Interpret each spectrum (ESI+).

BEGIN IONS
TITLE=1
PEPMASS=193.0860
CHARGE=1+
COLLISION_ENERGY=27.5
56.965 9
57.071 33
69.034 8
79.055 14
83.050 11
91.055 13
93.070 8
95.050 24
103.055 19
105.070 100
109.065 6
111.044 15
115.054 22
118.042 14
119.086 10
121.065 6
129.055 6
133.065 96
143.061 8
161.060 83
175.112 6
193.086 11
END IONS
The ion is C11H13O3+. Estimated probability 1.00.
Peaks: 193.086: precursor | 161.060: C10H9O2+ loss of CH4O | 133.065: C9H9O+ loss of C2H4O2 | 129.055: C6H9O3+ loss of C5H4 | 121.065: C8H9O+ loss of C3H4O2 | 119.086: C9H11+ loss of C2H2O3 | 118.042: C8H6O+• | 115.054: C9H7+ loss of C2H6O3 | 111.044: C6H7O2+ loss of C5H6O | 109.065: C7H9O+ loss of C4H4O2 | 105.070: C8H9+ loss of C3H4O3 | 103.055: C8H7+ loss of C3H6O3 | 95.050: C6H7O+ loss of C5H6O2 | 93.070: C7H9+ | 91.055: C7H7+ | 83.050: C5H7O+ | 79.055: C6H7+ | 69.034: C4H5O+ | 57.071: C4H9+

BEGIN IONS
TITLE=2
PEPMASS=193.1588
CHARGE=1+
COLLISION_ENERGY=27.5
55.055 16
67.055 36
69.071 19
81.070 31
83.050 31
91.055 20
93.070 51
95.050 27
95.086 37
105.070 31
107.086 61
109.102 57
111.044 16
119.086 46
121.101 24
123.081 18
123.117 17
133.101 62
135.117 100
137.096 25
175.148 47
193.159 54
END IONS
The ion is C13H21O+. Estimated probability 1.00.
Peaks: 193.159: precursor | 175.148: C13H19+ loss of H2O | 137.096: C9H13O+ loss of C4H8 | 135.117: C10H15+ loss of C3H6O | 133.101: C10H13+ loss of C3H8O | 123.117: C9H15+ loss of C4H6O | 123.081: C8H11O+ loss of C5H10 | 121.101: C9H13+ loss of C4H8O | 119.086: C9H11+ loss of C4H10O | 109.102: C8H13+ loss of C5H8O | 107.086: C8H11+ loss of C5H10O | 105.070: C8H9+ loss of C5H12O | 95.086: C7H11+ loss of C6H10O | 95.050: C6H7O+ loss of C7H14 | 93.070: C7H9+ | 91.055: C7H7+ | 83.050: C5H7O+ | 81.070: C6H9+ | 69.071: C5H9+ | 67.055: C5H7+ | 55.055: C4H7+
Structure candidates for C13H20O [M+H]+, most likely first: Ionone, CC(=O)C=CC1C(C)=CCCC1(C)C, p=0.12 | other, p=0.88

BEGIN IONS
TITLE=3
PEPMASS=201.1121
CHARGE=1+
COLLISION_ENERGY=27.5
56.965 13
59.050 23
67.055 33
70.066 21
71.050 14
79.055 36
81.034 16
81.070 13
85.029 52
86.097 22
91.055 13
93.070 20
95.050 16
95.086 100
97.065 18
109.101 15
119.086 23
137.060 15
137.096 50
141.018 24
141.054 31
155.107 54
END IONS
Formula only (level 4): ion C10H17O4+; adduct uncertain.
Peaks: 155.107: C9H15O2+ loss of CH2O2 | 141.054: C7H9O3+ loss of C3H8O | 137.096: C9H13O+ loss of CH2O2 + H2O | 137.060: C8H9O2+ loss of C2H8O2 | 119.086: C9H11+ loss of CH6O4 | 109.101: C8H13+ loss of C2H4O4 | 97.065: C6H9O+ | 95.086: C7H11+ | 95.050: C6H7O+ | 93.070: C7H9+ | 91.055: C7H7+ | 85.029: C4H5O2+ | 81.070: C6H9+ | 81.034: C5H5O+ | 79.055: C6H7+ | 71.050: C4H7O+ | 67.055: C5H7+ | 59.050: C3H7O+

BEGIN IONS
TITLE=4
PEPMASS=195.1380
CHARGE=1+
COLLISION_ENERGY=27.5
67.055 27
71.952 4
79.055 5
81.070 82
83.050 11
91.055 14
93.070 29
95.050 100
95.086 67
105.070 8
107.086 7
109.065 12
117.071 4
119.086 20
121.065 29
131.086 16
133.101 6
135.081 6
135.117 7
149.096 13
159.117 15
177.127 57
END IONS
C12H19O2+; most likely C12H18O2 as [M+H]+. No structure assigned. Estimated probability 0.84.
Peaks: 177.127: C12H17O+ loss of H2O | 159.117: C12H15+ loss of 2 H2O | 149.096: C10H13O+ loss of C2H6O | 135.117: C10H15+ loss of C2H4O2 | 135.081: C9H11O+ loss of C3H8O | 133.101: C10H13+ loss of C2H6O2 | 131.086: C10H11+ loss of C2H8O2 | 121.065: C8H9O+ loss of C4H10O | 119.086: C9H11+ loss of C3H8O2 | 117.071: C9H9+ loss of C3H10O2 | 109.065: C7H9O+ loss of C5H10O | 107.086: C8H11+ loss of C4H8O2 | 105.070: C8H9+ loss of C4H10O2 | 95.086: C7H11+ | 95.050: C6H7O+ | 93.070: C7H9+ | 91.055: C7H7+ | 83.050: C5H7O+ | 81.070: C6H9+ | 79.055: C6H7+ | 67.055: C5H7+

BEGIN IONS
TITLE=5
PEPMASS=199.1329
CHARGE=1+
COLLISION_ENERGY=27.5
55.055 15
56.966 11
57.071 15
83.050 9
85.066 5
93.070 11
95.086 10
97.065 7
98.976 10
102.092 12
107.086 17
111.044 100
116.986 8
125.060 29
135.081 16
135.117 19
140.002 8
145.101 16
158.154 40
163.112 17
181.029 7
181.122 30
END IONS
C11H19O3+; most likely C11H18O3 as [M+H]+. No structure assigned. Estimated probability 0.93.
Peaks: 181.122: C11H17O2+ loss of H2O | 163.112: C11H15O+ loss of 2 H2O | 145.101: C11H13+ loss of 3 H2O | 135.117: C10H15+ loss of CH2O2 + H2O | 135.081: C9H11O+ loss of C2H8O2 | 125.060: C7H9O2+ loss of C4H10O | 111.044: C6H7O2+ loss of C5H12O | 107.086: C8H11+ loss of C3H8O3 | 97.065: C6H9O+ | 95.086: C7H11+ | 93.070: C7H9+ | 85.066: C5H9O+ | 83.050: C5H7O+ | 57.071: C4H9+ | 55.055: C4H7+

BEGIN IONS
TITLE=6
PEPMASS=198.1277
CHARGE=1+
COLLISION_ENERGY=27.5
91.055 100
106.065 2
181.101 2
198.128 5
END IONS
The ion is C14H16N+. Class: Benzene and substituted derivatives. Estimated probability 1.00.
Peaks: 198.128: precursor | 91.055: C7H7+

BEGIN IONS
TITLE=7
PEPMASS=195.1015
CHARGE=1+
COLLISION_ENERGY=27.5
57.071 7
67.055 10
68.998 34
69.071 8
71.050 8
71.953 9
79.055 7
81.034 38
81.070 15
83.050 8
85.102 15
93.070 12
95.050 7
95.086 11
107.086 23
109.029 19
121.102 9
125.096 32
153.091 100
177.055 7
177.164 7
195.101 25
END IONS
The ion is C11H15O3+. Estimated probability 1.00.
Peaks: 195.101: precursor | 153.091: C9H13O2+ loss of C2H2O | 125.096: C8H13O+ loss of C3H2O2 | 121.102: C9H13+ loss of C2H2O3 | 109.029: C6H5O2+ loss of C5H10O | 107.086: C8H11+ loss of C3H4O3 | 95.086: C7H11+ | 95.050: C6H7O+ | 93.070: C7H9+ | 83.050: C5H7O+ | 81.070: C6H9+ | 81.034: C5H5O+ | 79.055: C6H7+ | 71.050: C4H7O+ | 69.071: C5H9+ | 68.998: C3HO2+ | 67.055: C5H7+ | 57.071: C4H9+

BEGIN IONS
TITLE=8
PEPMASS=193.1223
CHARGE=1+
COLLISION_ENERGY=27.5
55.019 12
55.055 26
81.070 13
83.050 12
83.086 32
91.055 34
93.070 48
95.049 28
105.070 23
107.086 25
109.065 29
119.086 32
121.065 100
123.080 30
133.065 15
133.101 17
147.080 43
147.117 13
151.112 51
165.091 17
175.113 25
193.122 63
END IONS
The ion is C12H17O2+. Estimated probability 1.00.
Peaks: 193.122: precursor | 175.113: C12H15O+ loss of H2O | 165.091: C10H13O2+ loss of C2H4 | 151.112: C10H15O+ loss of C2H2O | 147.117: C11H15+ loss of CH2O2 | 147.080: C10H11O+ loss of C2H6O | 133.101: C10H13+ loss of C2H4O2 | 133.065: C9H9O+ loss of C3H8O | 123.080: C8H11O+ loss of C4H6O | 121.065: C8H9O+ loss of C4H8O | 119.086: C9H11+ loss of C3H6O2 | 109.065: C7H9O+ loss of C5H8O | 107.086: C8H11+ loss of C4H6O2 | 105.070: C8H9+ loss of C4H8O2 | 95.049: C6H7O+ loss of C6H10O | 93.070: C7H9+ | 91.055: C7H7+ | 83.086: C6H11+ | 83.050: C5H7O+ | 81.070: C6H9+ | 55.055: C4H7+ | 55.019: C3H3O+

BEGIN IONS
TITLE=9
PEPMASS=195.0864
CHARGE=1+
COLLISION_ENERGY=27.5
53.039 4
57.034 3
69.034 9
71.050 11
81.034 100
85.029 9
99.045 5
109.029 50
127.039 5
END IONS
C7H14O6, [M+H]+: Quebrachitol or an isomer (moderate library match). C1(O)C(O)C(O)C(OC)C(O)C1O. Belongs to Organooxygen compounds. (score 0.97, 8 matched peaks).
Peaks: 127.039: C6H7O3+ loss of CH8O3 | 109.029: C6H5O2+ loss of CH10O4 | 99.045: C5H7O2+ loss of C2H8O4 | 85.029: C4H5O2+ | 81.034: C5H5O+ | 71.050: C4H7O+ | 69.034: C4H5O+ | 53.039: C4H5+

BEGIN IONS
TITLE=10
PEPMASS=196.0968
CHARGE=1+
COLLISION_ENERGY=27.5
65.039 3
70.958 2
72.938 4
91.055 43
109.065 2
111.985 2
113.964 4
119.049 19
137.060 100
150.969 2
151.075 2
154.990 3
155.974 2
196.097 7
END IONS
[M+H]+ of C10H13NO3. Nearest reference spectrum N-Acetyldopamine, CC(=O)NCCc1ccc(O)c(O)c1; the fit is partial, so an isomer is as likely. (Phenols). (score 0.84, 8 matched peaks).
Peaks: 196.097: precursor | 137.060: C8H9O2+ loss of C2H5NO | 119.049: C8H7O+ loss of C2H7NO2 | 109.065: C7H9O+ loss of C3H5NO2 | 91.055: C7H7+

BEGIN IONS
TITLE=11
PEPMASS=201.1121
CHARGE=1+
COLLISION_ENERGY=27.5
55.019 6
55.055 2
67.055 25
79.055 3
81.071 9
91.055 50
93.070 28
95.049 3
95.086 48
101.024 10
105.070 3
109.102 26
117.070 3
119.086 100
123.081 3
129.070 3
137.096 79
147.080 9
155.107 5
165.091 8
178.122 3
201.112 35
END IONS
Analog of Azelaic acid (O=C(O)CCCCCCCC(=O)O); mass difference +12.0000, +C. So [M+H]+ of C10H16O4. The scaffold is a hypothesis. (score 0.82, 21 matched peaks).
Peaks: 201.112: precursor | 165.091: C10H13O2+ loss of 2 H2O | 155.107: C9H15O2+ loss of CH2O2 | 147.080: C10H11O+ loss of 3 H2O | 137.096: C9H13O+ loss of CH2O2 + H2O | 129.070: C10H9+ loss of H8O4 | 123.081: C8H11O+ loss of C2H6O3 | 119.086: C9H11+ loss of CH6O4 | 117.070: C9H9+ loss of CH8O4 | 109.102: C8H13+ loss of C2H4O4 | 105.070: C8H9+ loss of C2H8O4 | 95.086: C7H11+ | 95.049: C6H7O+ | 93.070: C7H9+ | 91.055: C7H7+ | 81.071: C6H9+ | 79.055: C6H7+ | 67.055: C5H7+ | 55.055: C4H7+ | 55.019: C3H3O+

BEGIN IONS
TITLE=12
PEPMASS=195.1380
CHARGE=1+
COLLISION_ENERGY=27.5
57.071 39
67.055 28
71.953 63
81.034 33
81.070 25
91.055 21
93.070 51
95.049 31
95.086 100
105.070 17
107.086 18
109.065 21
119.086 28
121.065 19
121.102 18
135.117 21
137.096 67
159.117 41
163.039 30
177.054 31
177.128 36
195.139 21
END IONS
The ion is C12H19O2+. Estimated probability 1.00.
Peaks: 195.139: precursor | 177.128: C12H17O+ loss of H2O | 159.117: C12H15+ loss of 2 H2O | 137.096: C9H13O+ loss of C3H6O | 135.117: C10H15+ loss of C2H4O2 | 121.102: C9H13+ loss of C3H6O2 | 121.065: C8H9O+ loss of C4H10O | 119.086: C9H11+ loss of C3H8O2 | 109.065: C7H9O+ loss of C5H10O | 107.086: C8H11+ loss of C4H8O2 | 105.070: C8H9+ loss of C4H10O2 | 95.086: C7H11+ | 95.049: C6H7O+ | 93.070: C7H9+ | 91.055: C7H7+ | 81.070: C6H9+ | 81.034: C5H5O+ | 67.055: C5H7+ | 57.071: C4H9+

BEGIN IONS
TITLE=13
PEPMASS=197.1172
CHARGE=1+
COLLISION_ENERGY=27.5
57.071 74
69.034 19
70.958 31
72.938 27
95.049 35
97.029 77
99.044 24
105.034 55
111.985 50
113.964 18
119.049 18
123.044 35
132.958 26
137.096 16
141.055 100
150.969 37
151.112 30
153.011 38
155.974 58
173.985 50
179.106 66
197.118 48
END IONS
The ion is C11H17O3+. Estimated probability 0.99.
Peaks: 197.118: precursor | 179.106: C11H15O2+ loss of H2O | 151.112: C10H15O+ loss of CH2O2 | 141.055: C7H9O3+ loss of C4H8 | 137.096: C9H13O+ loss of C2H4O2 | 123.044: C7H7O2+ loss of C4H10O | 119.049: C8H7O+ loss of C3H10O2 | 105.034: C7H5O+ loss of C4H12O2 | 99.044: C5H7O2+ loss of C6H10O | 97.029: C5H5O2+ | 95.049: C6H7O+ | 69.034: C4H5O+ | 57.071: C4H9+

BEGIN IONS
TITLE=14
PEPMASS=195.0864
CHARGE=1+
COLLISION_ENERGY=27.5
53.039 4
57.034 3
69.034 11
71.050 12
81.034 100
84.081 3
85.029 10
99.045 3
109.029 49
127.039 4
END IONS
[M+H]+ of C7H14O6. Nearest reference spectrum Quebrachitol, COC1C(O)C(O)C(O)C(O)C1O; the fit is partial, so an isomer is as likely. (Organooxygen compounds). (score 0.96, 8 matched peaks).
Peaks: 127.039: C6H7O3+ loss of CH8O3 | 109.029: C6H5O2+ loss of CH10O4 | 99.045: C5H7O2+ loss of C2H8O4 | 85.029: C4H5O2+ | 81.034: C5H5O+ | 71.050: C4H7O+ | 69.034: C4H5O+ | 53.039: C4H5+

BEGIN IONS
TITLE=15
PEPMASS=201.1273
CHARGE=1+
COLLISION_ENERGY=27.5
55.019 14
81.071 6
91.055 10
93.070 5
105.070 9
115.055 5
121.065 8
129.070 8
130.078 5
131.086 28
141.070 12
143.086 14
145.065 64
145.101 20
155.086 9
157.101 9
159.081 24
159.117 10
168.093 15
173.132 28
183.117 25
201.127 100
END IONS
The ion is C14H17O+. Estimated probability 0.99.
Peaks: 201.127: precursor | 183.117: C14H15+ loss of H2O | 173.132: C13H17+ loss of CO | 168.093: C13H12+• | 159.117: C12H15+ loss of C2H2O | 159.081: C11H11O+ loss of C3H6 | 157.101: C12H13+ loss of C2H4O | 155.086: C12H11+ loss of C2H6O | 145.101: C11H13+ loss of C3H4O | 145.065: C10H9O+ loss of C4H8 | 143.086: C11H11+ loss of C3H6O | 141.070: C11H9+ loss of C3H8O | 131.086: C10H11+ loss of C4H6O | 129.070: C10H9+ loss of C4H8O | 121.065: C8H9O+ loss of C6H8 | 115.055: C9H7+ loss of C5H10O | 105.070: C8H9+ loss of C6H8O | 93.070: C7H9+ | 91.055: C7H7+ | 81.071: C6H9+ | 55.019: C3H3O+

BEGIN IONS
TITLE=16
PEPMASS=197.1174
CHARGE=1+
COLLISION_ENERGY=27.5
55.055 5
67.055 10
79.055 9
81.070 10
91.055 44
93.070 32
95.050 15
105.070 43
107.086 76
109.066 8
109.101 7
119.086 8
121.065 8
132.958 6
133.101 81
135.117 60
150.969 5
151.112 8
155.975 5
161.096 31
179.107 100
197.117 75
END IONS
Putatively Loliolide (C11H16O3, [M+H]+): CC1(C)CC(O)CC2(C)OC(=O)C=C12. Compound class: Organoheterocyclic compounds > Benzofurans. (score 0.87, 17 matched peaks).
Peaks: 197.117: precursor | 179.107: C11H15O2+ loss of H2O | 161.096: C11H13O+ loss of 2 H2O | 151.112: C10H15O+ loss of CH2O2 | 135.117: C10H15+ loss of CH2O3 | 133.101: C10H13+ loss of CH2O2 + H2O | 121.065: C8H9O+ loss of C3H8O2 | 119.086: C9H11+ loss of C2H6O3 | 109.101: C8H13+ loss of C3H4O3 | 109.066: C7H9O+ loss of C4H8O2 | 107.086: C8H11+ loss of C3H6O3 | 105.070: C8H9+ loss of C3H8O3 | 95.050: C6H7O+ | 93.070: C7H9+ | 91.055: C7H7+ | 81.070: C6H9+ | 79.055: C6H7+

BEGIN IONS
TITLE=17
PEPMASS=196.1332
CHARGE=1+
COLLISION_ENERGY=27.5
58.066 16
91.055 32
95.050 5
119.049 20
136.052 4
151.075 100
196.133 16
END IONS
The ion is C11H18NO2+. Class: Phenols. Estimated probability 1.00.
Peaks: 196.133: precursor | 151.075: C9H11O2+ loss of C2H7N | 119.049: C8H7O+ loss of C3H11NO | 95.050: C6H7O+ | 91.055: C7H7+ | 58.066: C3H8N+

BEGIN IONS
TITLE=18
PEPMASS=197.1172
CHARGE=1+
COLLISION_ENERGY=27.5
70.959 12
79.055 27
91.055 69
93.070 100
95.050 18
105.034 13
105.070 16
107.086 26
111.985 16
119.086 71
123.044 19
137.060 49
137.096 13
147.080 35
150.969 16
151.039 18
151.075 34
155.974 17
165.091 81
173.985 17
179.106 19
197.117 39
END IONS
The ion is C11H17O3+. Estimated probability 0.99.
Peaks: 197.117: precursor | 179.106: C11H15O2+ loss of H2O | 165.091: C10H13O2+ loss of CH4O | 151.075: C9H11O2+ loss of C2H6O | 147.080: C10H11O+ loss of CH6O2 | 137.096: C9H13O+ loss of C2H4O2 | 137.060: C8H9O2+ loss of C3H8O | 123.044: C7H7O2+ loss of C4H10O | 119.086: C9H11+ loss of C2H6O3 | 107.086: C8H11+ loss of C3H6O3 | 105.070: C8H9+ loss of C3H8O3 | 105.034: C7H5O+ loss of C4H12O2 | 95.050: C6H7O+ | 93.070: C7H9+ | 91.055: C7H7+ | 79.055: C6H7+

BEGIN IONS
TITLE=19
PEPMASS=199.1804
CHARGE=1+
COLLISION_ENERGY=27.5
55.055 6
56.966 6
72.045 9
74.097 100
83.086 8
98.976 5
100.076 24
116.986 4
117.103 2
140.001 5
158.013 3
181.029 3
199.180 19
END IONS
C11H23N2O+; most likely C11H22N2O as [M+H]+. No structure assigned. Class: Organic carbonic acids and derivatives. Estimated probability 0.94.
Peaks: 199.180: precursor | 100.076: C5H10NO+ loss of C6H13N | 83.086: C6H11+ | 74.097: C4H12N+ | 72.045: C3H6NO+ | 55.055: C4H7+
Structure candidates for C11H22N2O [M+H]+, most likely first: 3-cyclohexyl-1,1-diethylurea, CCN(CC)C(=O)NC1CCCCC1, p=0.20 | other, p=0.80

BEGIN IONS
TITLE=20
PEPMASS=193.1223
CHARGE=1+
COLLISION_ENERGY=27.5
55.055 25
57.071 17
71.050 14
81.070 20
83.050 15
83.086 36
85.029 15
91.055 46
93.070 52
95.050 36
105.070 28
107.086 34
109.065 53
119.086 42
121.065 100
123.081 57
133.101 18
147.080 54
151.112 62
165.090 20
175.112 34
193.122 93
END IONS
The ion is C12H17O2+. Estimated probability 1.00.
Peaks: 193.122: precursor | 175.112: C12H15O+ loss of H2O | 165.090: C10H13O2+ loss of C2H4 | 151.112: C10H15O+ loss of C2H2O | 147.080: C10H11O+ loss of C2H6O | 133.101: C10H13+ loss of C2H4O2 | 123.081: C8H11O+ loss of C4H6O | 121.065: C8H9O+ loss of C4H8O | 119.086: C9H11+ loss of C3H6O2 | 109.065: C7H9O+ loss of C5H8O | 107.086: C8H11+ loss of C4H6O2 | 105.070: C8H9+ loss of C4H8O2 | 95.050: C6H7O+ loss of C6H10O | 93.070: C7H9+ | 91.055: C7H7+ | 85.029: C4H5O2+ | 83.086: C6H11+ | 83.050: C5H7O+ | 81.070: C6H9+ | 71.050: C4H7O+ | 57.071: C4H9+ | 55.055: C4H7+

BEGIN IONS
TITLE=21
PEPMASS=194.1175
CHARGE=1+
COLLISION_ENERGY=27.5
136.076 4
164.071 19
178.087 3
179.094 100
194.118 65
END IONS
C11H16NO2+; most likely C11H15NO2 as [M+H]+. No structure assigned. Estimated probability 0.92.
Peaks: 194.118: precursor | 179.094: C10H13NO2+• | 164.071: C9H10NO2+ loss of C2H6

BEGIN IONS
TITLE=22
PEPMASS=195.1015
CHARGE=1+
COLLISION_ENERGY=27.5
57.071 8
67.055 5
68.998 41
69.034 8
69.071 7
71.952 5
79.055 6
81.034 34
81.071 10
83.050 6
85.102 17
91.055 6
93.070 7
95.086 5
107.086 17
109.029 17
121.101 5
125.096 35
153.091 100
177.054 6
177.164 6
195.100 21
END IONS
The ion is C11H15O3+. Estimated probability 1.00.
Peaks: 195.100: precursor | 153.091: C9H13O2+ loss of C2H2O | 125.096: C8H13O+ loss of C3H2O2 | 121.101: C9H13+ loss of C2H2O3 | 109.029: C6H5O2+ loss of C5H10O | 107.086: C8H11+ loss of C3H4O3 | 95.086: C7H11+ | 93.070: C7H9+ | 91.055: C7H7+ | 83.050: C5H7O+ | 81.071: C6H9+ | 81.034: C5H5O+ | 79.055: C6H7+ | 69.071: C5H9+ | 69.034: C4H5O+ | 68.998: C3HO2+ | 67.055: C5H7+ | 57.071: C4H9+

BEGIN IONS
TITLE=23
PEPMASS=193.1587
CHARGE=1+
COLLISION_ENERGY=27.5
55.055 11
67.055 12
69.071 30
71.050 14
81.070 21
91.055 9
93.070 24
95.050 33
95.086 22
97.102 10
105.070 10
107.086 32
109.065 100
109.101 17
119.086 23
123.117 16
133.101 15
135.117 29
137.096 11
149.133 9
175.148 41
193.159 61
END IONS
The ion is C13H21O+. Estimated probability 1.00.
Peaks: 193.159: precursor | 175.148: C13H19+ loss of H2O | 149.133: C11H17+ loss of C2H4O | 137.096: C9H13O+ loss of C4H8 | 135.117: C10H15+ loss of C3H6O | 133.101: C10H13+ loss of C3H8O | 123.117: C9H15+ loss of C4H6O | 119.086: C9H11+ loss of C4H10O | 109.101: C8H13+ loss of C5H8O | 109.065: C7H9O+ loss of C6H12 | 107.086: C8H11+ loss of C5H10O | 105.070: C8H9+ loss of C5H12O | 97.102: C7H13+ loss of C6H8O | 95.086: C7H11+ loss of C6H10O | 95.050: C6H7O+ loss of C7H14 | 93.070: C7H9+ | 91.055: C7H7+ | 81.070: C6H9+ | 71.050: C4H7O+ | 69.071: C5H9+ | 67.055: C5H7+ | 55.055: C4H7+
Structure candidates for C13H20O [M+H]+, most likely first: Ionone, CC(=O)C=CC1C(C)=CCCC1(C)C, p=0.39 | pseudoionone, CC(=O)C=CC=C(C)CCC=C(C)C, p=0.10 | 7-methyl-4-propan-2-yl-1,3,3a,4,5,7a-hexahydroinden-2-one, CC1=CCC(C(C)C)C2CC(=O)CC12, p=0.04 | other, p=0.47

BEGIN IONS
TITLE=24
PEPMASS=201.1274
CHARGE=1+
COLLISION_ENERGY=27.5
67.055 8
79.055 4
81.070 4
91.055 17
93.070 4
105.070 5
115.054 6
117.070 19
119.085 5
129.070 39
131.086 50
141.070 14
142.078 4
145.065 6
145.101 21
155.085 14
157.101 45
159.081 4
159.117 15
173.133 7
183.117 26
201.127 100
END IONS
The ion is C14H17O+. Estimated probability 1.00.
Peaks: 201.127: precursor | 183.117: C14H15+ loss of H2O | 173.133: C13H17+ loss of CO | 159.117: C12H15+ loss of C2H2O | 159.081: C11H11O+ loss of C3H6 | 157.101: C12H13+ loss of C2H4O | 155.085: C12H11+ loss of C2H6O | 145.101: C11H13+ loss of C3H4O | 145.065: C10H9O+ loss of C4H8 | 141.070: C11H9+ loss of C3H8O | 131.086: C10H11+ loss of C4H6O | 129.070: C10H9+ loss of C4H8O | 119.085: C9H11+ loss of C5H6O | 117.070: C9H9+ loss of C5H8O | 115.054: C9H7+ loss of C5H10O | 105.070: C8H9+ loss of C6H8O | 93.070: C7H9+ | 91.055: C7H7+ | 81.070: C6H9+ | 79.055: C6H7+ | 67.055: C5H7+
Structure candidates for C14H18O2 [M+H-H2O]+, most likely first: 5-(2,3-dihydro-1H-inden-5-yl)pentanoic acid, O=C(O)CCCCc1ccc2c(c1)CCC2, p=0.23 | 4-(5,6,7,8-tetrahydronaphthalen-2-yl)butanoic acid, O=C(O)CCCc1ccc2c(c1)CCCC2, p=0.07 | 4-(1,2,3,4-tetrahydronaphthalen-1-yl)butanoic acid, O=C(O)CCCC1CCCc2ccccc21, p=0.03 | other, p=0.67

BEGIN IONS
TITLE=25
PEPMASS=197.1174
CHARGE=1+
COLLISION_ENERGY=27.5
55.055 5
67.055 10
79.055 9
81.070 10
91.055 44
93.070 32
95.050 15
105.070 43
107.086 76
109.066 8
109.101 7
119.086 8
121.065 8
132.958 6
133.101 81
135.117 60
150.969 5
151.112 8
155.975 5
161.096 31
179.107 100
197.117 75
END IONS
C11H16O3, seen as [M+H]+. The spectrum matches Loliolide, CC1(C)CC(O)CC2(C)OC(=O)C=C12 (MSI level 2). (Organoheterocyclic compounds / Benzofurans). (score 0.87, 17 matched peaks).
Peaks: 197.117: precursor | 179.107: C11H15O2+ loss of H2O | 161.096: C11H13O+ loss of 2 H2O | 151.112: C10H15O+ loss of CH2O2 | 135.117: C10H15+ loss of CH2O3 | 133.101: C10H13+ loss of CH2O2 + H2O | 121.065: C8H9O+ loss of C3H8O2 | 119.086: C9H11+ loss of C2H6O3 | 109.101: C8H13+ loss of C3H4O3 | 109.066: C7H9O+ loss of C4H8O2 | 107.086: C8H11+ loss of C3H6O3 | 105.070: C8H9+ loss of C3H8O3 | 95.050: C6H7O+ | 93.070: C7H9+ | 91.055: C7H7+ | 81.070: C6H9+ | 79.055: C6H7+

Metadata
Source given for the study: Ginkgo biloba
Instrument: Q Exactive
Title: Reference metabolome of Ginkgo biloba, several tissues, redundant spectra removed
